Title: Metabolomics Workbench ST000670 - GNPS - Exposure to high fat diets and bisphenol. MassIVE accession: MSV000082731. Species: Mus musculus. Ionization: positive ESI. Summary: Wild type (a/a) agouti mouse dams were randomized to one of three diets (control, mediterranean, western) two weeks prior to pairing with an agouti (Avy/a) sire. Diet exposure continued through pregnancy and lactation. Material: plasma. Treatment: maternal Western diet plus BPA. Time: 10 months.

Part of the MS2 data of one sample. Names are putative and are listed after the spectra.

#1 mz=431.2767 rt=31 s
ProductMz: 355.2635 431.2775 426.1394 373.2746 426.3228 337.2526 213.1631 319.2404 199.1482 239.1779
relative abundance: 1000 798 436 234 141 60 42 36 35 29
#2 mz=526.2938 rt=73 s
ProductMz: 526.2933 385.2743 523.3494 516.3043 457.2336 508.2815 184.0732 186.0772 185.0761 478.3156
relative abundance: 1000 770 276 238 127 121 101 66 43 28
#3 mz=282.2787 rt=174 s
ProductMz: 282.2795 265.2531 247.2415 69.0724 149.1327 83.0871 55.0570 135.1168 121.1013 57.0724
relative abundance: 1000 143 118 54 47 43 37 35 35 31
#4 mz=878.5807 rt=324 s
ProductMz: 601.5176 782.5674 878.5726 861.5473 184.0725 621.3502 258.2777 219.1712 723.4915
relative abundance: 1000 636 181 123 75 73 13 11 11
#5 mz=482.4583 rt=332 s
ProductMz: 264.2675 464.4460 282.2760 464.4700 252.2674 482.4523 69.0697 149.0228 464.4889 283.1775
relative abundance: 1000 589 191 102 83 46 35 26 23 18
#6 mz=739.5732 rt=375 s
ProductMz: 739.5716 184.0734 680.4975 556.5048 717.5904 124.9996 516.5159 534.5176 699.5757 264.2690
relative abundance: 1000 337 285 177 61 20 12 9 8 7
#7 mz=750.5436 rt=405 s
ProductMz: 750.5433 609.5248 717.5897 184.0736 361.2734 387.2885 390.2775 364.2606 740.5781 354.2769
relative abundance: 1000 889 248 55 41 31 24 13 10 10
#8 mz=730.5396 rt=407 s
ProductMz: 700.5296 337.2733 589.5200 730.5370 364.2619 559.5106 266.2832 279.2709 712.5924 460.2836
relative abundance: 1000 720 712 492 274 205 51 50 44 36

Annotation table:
1 (431.2767): cholic acid, CC(CCC(=O)O)C1CCC2C3C(O)CC4CC(O)CCC4(C)C3CC(O)C12C or a close isomer (C24H40O5, [M+Na]+). Likely class: Steroids and steroid derivatives.
Ranked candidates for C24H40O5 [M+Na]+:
- 23% cholic acid, CC(CCC(=O)O)C1CCC2C3C(O)CC4CC(O)CCC4(C)C3CC(O)C12C
- 6% 3alpha,11beta,12beta-Trihydroxy-5beta-cholan-24-oic Acid, CC(CCC(=O)O)C1CCC2C3CCC4CC(O)CCC4(C)C3C(O)C(O)C12C
- 5% 1,3,12-Trihydroxycholan-24-oic acid, CC(CCC(=O)O)C1CCC2C3CCC4CC(O)CC(O)C4(C)C3CC(O)C12C
- 4% 3alpha,12alpha,15alpha-Trihydroxy-5beta-cholan-24-oic Acid, CC(CCC(=O)O)C1CC(O)C2C3CCC4CC(O)CCC4(C)C3CC(O)C12C
- 4% CC(CCC(=O)O)C1CC2C3C(O)CC4CC(O)CCC4(C)C3CC(O)C2(C)C1
- 58% something else
2 (526.2938): Ion formula C27H45NO7P+; adduct and structure open.
3 (282.2787): Ion formula C18H36NO+; adduct and structure open.
4 (878.5807): Ion formula C45H85NO13P+; adduct and structure open.
5 (482.4583): Tentative: Cer 18:1;O2/12:0 (C30H59NO3, [M+H]+).
6 (739.5732): Ion formula C40H81N2NaO6P+; adduct and structure open.
7 (750.5436): Ion formula C43H77NO7P+; adduct and structure open.
8 (730.5396): [M+H]+ of PE 35:2, C40H76NO8P (rule-based lipid annotation).
